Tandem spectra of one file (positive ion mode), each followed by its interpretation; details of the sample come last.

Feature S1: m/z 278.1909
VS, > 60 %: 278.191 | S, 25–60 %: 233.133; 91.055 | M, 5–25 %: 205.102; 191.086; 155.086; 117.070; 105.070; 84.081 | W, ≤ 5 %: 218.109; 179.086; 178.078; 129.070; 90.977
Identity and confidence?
Neutral formula C20H23N ([M+H]+); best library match Amitriptyline, SMILES CN(C)CCC=C1c2ccccc2CCc2ccccc21. (Dibenzocycloheptenes). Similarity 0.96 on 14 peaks. Elutes at 7.0 min.
Peaks: 84.081 C5H10N+; 91.055 C7H7+ benzyl/tropylium; 105.070 C8H9+; 117.070 C9H9+; 129.070 C10H9+; 155.086 C12H11+; 179.086 C14H11+ (loss of C6H13N); 191.086 C15H11+ (loss of C5H13N); 205.102 C16H13+ from *C=C1c2ccccc2CCc2ccccc21; 233.133 C18H17+ (loss of C2H7N); 278.191 precursor

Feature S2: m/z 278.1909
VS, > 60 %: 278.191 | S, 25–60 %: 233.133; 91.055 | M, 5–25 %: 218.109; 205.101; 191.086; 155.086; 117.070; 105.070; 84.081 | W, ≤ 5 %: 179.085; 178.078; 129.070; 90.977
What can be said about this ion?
Putatively Amitriptyline (C20H23N, [M+H]+): C(CCN(C)C)=C1c2ccccc2CCc2ccccc21. Compound class: Dibenzocycloheptenes. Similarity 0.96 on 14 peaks. Elutes at 7.1 min.
Peaks: 84.081 C5H10N+; 91.055 C7H7+ benzyl/tropylium; 105.070 C8H9+; 117.070 C9H9+; 129.070 C10H9+; 155.086 C12H11+; 179.085 C14H11+ (loss of C6H13N); 191.086 C15H11+ (loss of C5H13N); 205.101 C16H13+ from *C=C1c2ccccc2CCc2ccccc21; 218.109 C17H14+•; 233.133 C18H17+ (loss of C2H7N); 278.191 precursor

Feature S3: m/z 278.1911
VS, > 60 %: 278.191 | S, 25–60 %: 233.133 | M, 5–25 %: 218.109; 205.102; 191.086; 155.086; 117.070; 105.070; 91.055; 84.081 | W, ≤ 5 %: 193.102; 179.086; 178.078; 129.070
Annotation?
Level 2: Amitriptyline | C20H23N | [M+H]+ | CN(C)CCC=C1c2ccccc2CCc2ccccc21. Compound class: Dibenzocycloheptenes. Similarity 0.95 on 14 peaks. Elutes at 7.2 min.
Peaks: 84.081 C5H10N+; 91.055 C7H7+ benzyl/tropylium; 105.070 C8H9+; 117.070 C9H9+; 129.070 C10H9+; 155.086 C12H11+; 179.086 C14H11+ (loss of C6H13N); 191.086 C15H11+ (loss of C5H13N); 193.102 C15H13+ (loss of C5H11N); 205.102 C16H13+ from *C=C1c2ccccc2CCc2ccccc21; 218.109 C17H14+•; 233.133 C18H17+ (loss of C2H7N); 278.191 precursor

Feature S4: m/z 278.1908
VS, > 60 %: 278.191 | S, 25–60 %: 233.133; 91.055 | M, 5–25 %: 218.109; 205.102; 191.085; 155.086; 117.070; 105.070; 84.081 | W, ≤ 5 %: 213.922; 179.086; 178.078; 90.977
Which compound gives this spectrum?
The ion is C20H24N+. Likely class: Dibenzocycloheptenes. Confidence 1.00. Elutes at 7.2 min.
Peaks: 84.081 C5H10N+; 91.055 C7H7+; 105.070 C8H9+; 117.070 C9H9+; 155.086 C12H11+; 179.086 C14H11+ (loss of C6H13N); 191.085 C15H11+ (loss of C5H13N); 205.102 C16H13+ (loss of C4H11N); 218.109 C17H14+•; 233.133 C18H17+ (loss of C2H7N); 278.191 precursor

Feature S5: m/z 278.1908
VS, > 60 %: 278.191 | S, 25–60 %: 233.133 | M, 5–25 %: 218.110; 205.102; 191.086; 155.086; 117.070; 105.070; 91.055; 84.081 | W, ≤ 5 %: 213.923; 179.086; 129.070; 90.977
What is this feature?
[M+H]+, C20H23N, CN(C)CCC=C1c2ccccc2CCc2ccccc21, Amitriptyline [level 2]. (Benzenoids / Dibenzocycloheptenes). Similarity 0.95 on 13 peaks. Elutes at 7.3 min.
Peaks: 84.081 C5H10N+; 91.055 C7H7+ benzyl/tropylium; 105.070 C8H9+; 117.070 C9H9+; 129.070 C10H9+; 155.086 C12H11+; 179.086 C14H11+ (loss of C6H13N); 191.086 C15H11+ (loss of C5H13N); 205.102 C16H13+ from *C=C1c2ccccc2CCc2ccccc21; 218.110 C17H14+•; 233.133 C18H17+ (loss of C2H7N); 278.191 precursor

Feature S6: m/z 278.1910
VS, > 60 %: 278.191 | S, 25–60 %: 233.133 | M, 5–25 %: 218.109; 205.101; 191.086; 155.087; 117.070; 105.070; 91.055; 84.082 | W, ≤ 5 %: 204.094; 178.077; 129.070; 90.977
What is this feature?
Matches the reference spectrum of Amitriptyline. Formula C20H23N, ion [M+H]+, structure CN(C)CCC=C1c2ccccc2CCc2ccccc21. Class: Benzenoids / Dibenzocycloheptenes. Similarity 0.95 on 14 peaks. Elutes at 7.4 min.
Peaks: 84.082 C5H10N+; 91.055 C7H7+ benzyl/tropylium; 105.070 C8H9+; 117.070 C9H9+; 129.070 C10H9+; 155.087 C12H11+; 191.086 C15H11+ (loss of C5H13N); 205.101 C16H13+ from *C=C1c2ccccc2CCc2ccccc21; 218.109 C17H14+•; 233.133 C18H17+ (loss of C2H7N); 278.191 precursor

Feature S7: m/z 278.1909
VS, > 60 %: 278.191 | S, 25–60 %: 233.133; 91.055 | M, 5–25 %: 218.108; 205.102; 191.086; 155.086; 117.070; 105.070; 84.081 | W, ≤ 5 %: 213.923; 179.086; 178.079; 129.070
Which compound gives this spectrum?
The ion is C20H24N+. Likely class: Dibenzocycloheptenes. Confidence 1.00. Elutes at 7.5 min.
Peaks: 84.081 C5H10N+; 91.055 C7H7+; 105.070 C8H9+; 117.070 C9H9+; 129.070 C10H9+; 155.086 C12H11+; 179.086 C14H11+ (loss of C6H13N); 191.086 C15H11+ (loss of C5H13N); 205.102 C16H13+ (loss of C4H11N); 233.133 C18H17+ (loss of C2H7N); 278.191 precursor

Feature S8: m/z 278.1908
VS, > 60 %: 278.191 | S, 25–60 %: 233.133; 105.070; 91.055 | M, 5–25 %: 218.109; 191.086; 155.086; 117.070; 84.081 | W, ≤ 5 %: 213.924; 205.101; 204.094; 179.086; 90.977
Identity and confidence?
Putatively Amitriptyline (C20H23N, [M+H]+): CN(C)CCC=C1c2ccccc2CCc2ccccc21. Belongs to Benzenoids / Dibenzocycloheptenes. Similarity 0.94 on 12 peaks. Elutes at 7.8 min.
Peaks: 84.081 C5H10N+; 91.055 C7H7+ benzyl/tropylium; 105.070 C8H9+; 117.070 C9H9+; 155.086 C12H11+; 179.086 C14H11+ (loss of C6H13N); 191.086 C15H11+ (loss of C5H13N); 218.109 C17H14+•; 233.133 C18H17+ (loss of C2H7N); 278.191 precursor

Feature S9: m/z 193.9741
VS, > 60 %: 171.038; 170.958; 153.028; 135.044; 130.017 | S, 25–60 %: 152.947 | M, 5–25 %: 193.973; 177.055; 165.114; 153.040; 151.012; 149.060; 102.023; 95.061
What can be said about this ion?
No annotation. Elutes at 8.0 min.

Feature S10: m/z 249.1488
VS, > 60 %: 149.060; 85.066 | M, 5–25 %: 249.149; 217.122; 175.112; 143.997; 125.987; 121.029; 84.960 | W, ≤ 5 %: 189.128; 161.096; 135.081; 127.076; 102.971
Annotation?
The ion is C15H21O3+. Confidence 1.00. Elutes at 8.4 min.
Peaks: 85.066 C5H9O+; 121.029 C7H5O2+; 149.060 C9H9O2+; 175.112 C12H15O+ (loss of C3H6O2); 189.128 C13H17O+ (loss of C2H4O2); 217.122 C14H17O2+ (loss of CH4O); 249.149 precursor
Candidates for C15H20O3 [M+H]+, with the chance of each: 1-(4-ethoxyphenyl)-2-(1-methoxycyclobutyl)ethanone, CCOc1ccc(C(=O)CC2(OC)CCC2)cc1 (0.08); 1-(4-ethoxyphenyl)-2-(oxan-2-yl)ethanone, CCOc1ccc(C(=O)CC2CCCCO2)cc1 (0.05); none of these (0.87)

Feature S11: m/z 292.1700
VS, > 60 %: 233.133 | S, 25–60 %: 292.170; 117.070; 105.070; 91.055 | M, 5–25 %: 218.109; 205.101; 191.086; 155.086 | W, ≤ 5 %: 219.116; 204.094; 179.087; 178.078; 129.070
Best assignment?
The ion is C20H22NO+. Likely class: Dibenzocycloheptenes. Confidence 1.00. Elutes at 8.5 min.
Peaks: 91.055 C7H7+; 105.070 C8H9+; 117.070 C9H9+; 129.070 C10H9+; 155.086 C12H11+; 179.087 C14H11+; 191.086 C15H11+; 205.101 C16H13+ (loss of C4H9NO); 218.109 C17H14+•; 233.133 C18H17+ (loss of C2H5NO); 292.170 precursor

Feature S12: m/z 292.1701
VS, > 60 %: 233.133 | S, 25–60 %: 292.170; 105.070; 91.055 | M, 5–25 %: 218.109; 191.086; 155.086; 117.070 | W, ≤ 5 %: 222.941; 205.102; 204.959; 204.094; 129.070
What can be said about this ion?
The ion is C20H22NO+. Likely class: Dibenzocycloheptenes. Confidence 1.00. Elutes at 8.6 min.
Peaks: 91.055 C7H7+; 105.070 C8H9+; 117.070 C9H9+; 155.086 C12H11+; 191.086 C15H11+; 205.102 C16H13+ (loss of C4H9NO); 233.133 C18H17+ (loss of C2H5NO); 292.170 precursor

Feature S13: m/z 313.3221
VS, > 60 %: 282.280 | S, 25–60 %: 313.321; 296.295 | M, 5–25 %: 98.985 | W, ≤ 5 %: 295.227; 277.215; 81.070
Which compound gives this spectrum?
C19H41N2O+; most likely C19H40N2O as [M+H]+. No structure assigned. Likely class: Fatty Acyls. Confidence 0.97. Elutes at 9.2 min.
Peaks: 282.280 C18H36NO+ (loss of CH5N); 296.295 C19H38NO+ (loss of NH3); 313.321 precursor
Candidates for C19H40N2O [M+H]+, with the chance of each: N-(3-aminopropyl)hexadecanamide, CCCCCCCCCCCCCCCC(=O)NCCCN (0.05); CCCCCCCCCCCCCCCC(=O)N(C)CCN (in silico) (0.05); none of these (0.90)

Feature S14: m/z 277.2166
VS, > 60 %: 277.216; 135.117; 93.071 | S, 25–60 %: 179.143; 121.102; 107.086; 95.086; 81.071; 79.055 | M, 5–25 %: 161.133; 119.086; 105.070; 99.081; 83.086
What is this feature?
The ion is C18H29O2+. Confidence 1.00. Elutes at 9.4 min.
Peaks: 79.055 C6H7+; 81.071 C6H9+; 83.086 C6H11+; 93.071 C7H9+; 95.086 C7H11+; 99.081 C6H11O+; 105.070 C8H9+; 107.086 C8H11+; 119.086 C9H11+; 121.102 C9H13+; 135.117 C10H15+; 161.133 C12H17+; 179.143 C12H19O+ (loss of C6H10O); 277.216 precursor

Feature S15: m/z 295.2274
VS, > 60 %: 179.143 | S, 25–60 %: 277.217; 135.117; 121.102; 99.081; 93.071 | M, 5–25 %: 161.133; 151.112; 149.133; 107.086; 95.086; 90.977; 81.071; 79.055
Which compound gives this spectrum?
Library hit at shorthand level: FA 18:3;O | C18H30O3 | [M+H]+. Compound class: fatty acid. Elutes at 9.4 min.
Peaks: 79.055 C6H7+; 81.071 C6H9+; 93.071 C7H9+; 95.086 C7H11+; 99.081 C6H11O+; 107.086 C8H11+; 121.102 C9H13+; 135.117 C10H15+; 149.133 C11H17+; 151.112 C10H15O+; 161.133 C12H17+; 179.143 C12H19O+; 277.217 C18H29O2+ (loss of H2O)

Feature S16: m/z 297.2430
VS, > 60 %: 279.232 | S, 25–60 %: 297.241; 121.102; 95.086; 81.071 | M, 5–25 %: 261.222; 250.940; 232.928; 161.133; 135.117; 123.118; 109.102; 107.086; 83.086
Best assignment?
The ion is C18H33O3+. Confidence 1.00. Elutes at 9.6 min.
Peaks: 81.071 C6H9+; 83.086 C6H11+; 95.086 C7H11+; 107.086 C8H11+; 109.102 C8H13+; 121.102 C9H13+; 123.118 C9H15+; 135.117 C10H15+; 161.133 C12H17+; 261.222 C18H29O+ (loss of 2 H2O); 279.232 C18H31O2+ (loss of H2O); 297.241 precursor

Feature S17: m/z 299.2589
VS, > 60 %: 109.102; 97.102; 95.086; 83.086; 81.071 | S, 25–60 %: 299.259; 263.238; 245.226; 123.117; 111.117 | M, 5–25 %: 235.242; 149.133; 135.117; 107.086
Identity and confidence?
The ion is C18H35O3+. Confidence 1.00. Elutes at 9.8 min.
Peaks: 81.071 C6H9+; 83.086 C6H11+; 95.086 C7H11+; 97.102 C7H13+; 107.086 C8H11+; 109.102 C8H13+; 111.117 C8H15+; 123.117 C9H15+; 135.117 C10H15+; 149.133 C11H17+; 235.242 C17H31+ (loss of CH2O2 + H2O); 245.226 C18H29+ (loss of 3 H2O); 263.238 C18H31O+ (loss of 2 H2O); 299.259 precursor

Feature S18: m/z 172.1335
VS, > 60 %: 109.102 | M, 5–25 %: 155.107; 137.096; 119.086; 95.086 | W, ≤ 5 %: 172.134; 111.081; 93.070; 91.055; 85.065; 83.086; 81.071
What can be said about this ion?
C9H18NO2+; most likely C9H14O2 as [M+NH4]+. No structure assigned. Confidence 0.83. Elutes at 9.8 min.
Peaks: 81.071 C6H9+ (loss of C3H9NO2); 83.086 C6H11+ (loss of C3H7NO2); 95.086 C7H11+ (loss of C2H7NO2); 109.102 C8H13+ (loss of CH5NO2); 111.081 C7H11O+ (loss of C2H7NO); 119.086 C9H11+ (loss of 2 H2O + NH3); 137.096 C9H13O+ (loss of H2O + NH3); 155.107 C9H15O2+ (loss of NH3); 172.134 precursor

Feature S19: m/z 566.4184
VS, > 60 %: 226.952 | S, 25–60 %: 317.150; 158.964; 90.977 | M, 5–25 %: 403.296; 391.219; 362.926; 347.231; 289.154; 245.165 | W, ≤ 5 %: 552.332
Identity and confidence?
Unassigned. Elutes at 10.2 min.

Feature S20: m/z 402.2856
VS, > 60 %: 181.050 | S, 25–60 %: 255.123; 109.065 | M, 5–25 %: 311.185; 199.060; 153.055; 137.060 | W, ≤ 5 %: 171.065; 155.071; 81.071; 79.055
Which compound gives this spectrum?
C21H40NO6+; most likely C21H36O6 as [M+NH4]+. No structure assigned. Confidence 0.98. Elutes at 10.2 min.
Peaks: 109.065 C7H9O+; 137.060 C8H9O2+; 153.055 C8H9O3+; 181.050 C9H9O4+; 199.060 C9H11O5+
Candidates for C21H36O6 [M+NH4]+, with the chance of each: tributyl cyclohexane-1,2,4-tricarboxylate, CCCCOC(=O)C1CCC(C(=O)OCCCC)C(C(=O)OCCCC)C1 (0.22); tributyl cyclohexane-1,2,3-tricarboxylate, CCCCOC(=O)C1CCCC(C(=O)OCCCC)C1C(=O)OCCCC (0.13); tributyl cyclohexane-1,3,5-tricarboxylate, CCCCOC(=O)C1CC(C(=O)OCCCC)CC(C(=O)OCCCC)C1 (0.11); tris(2-methylpropyl) cyclohexane-1,2,3-tricarboxylate, CC(C)COC(=O)C1CCCC(C(=O)OCC(C)C)C1C(=O)OCC(C)C (0.09); tris(2-methylpropyl) cyclohexane-1,3,5-tricarboxylate, CC(C)COC(=O)C1CC(C(=O)OCC(C)C)CC(C(=O)OCC(C)C)C1 (0.07); none of these (0.38)

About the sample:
Species: Mus musculus
Acquired on: Q Exactive
Preparation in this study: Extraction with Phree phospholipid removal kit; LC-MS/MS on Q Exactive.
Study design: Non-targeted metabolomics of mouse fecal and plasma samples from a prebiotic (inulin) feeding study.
Material: plasma
Treatment: inulin prebiotic
Extract: Phree phospholipid removal kit
Study: Plasma and Fecal Samples
MassIVE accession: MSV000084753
